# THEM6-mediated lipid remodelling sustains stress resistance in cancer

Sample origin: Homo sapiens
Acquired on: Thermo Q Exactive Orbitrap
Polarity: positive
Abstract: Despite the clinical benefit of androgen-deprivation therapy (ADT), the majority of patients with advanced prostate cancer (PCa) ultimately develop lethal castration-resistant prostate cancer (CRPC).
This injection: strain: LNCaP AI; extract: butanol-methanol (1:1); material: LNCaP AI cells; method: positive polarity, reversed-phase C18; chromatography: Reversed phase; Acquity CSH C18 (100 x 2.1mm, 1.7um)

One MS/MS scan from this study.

{"id": 1, "pepmass": 688.5260, "charge": "1+", "rtSeconds": 403, "peaks": [[65.898, 38], [89.060, 239], [129.008, 47], [133.086, 242], [184.073, 1000, "C5H15NO4P+"], [511.304, 55]]}
Assignment: Lipid: PC O-30:2 (C38H74NO7P, [M+H]+).
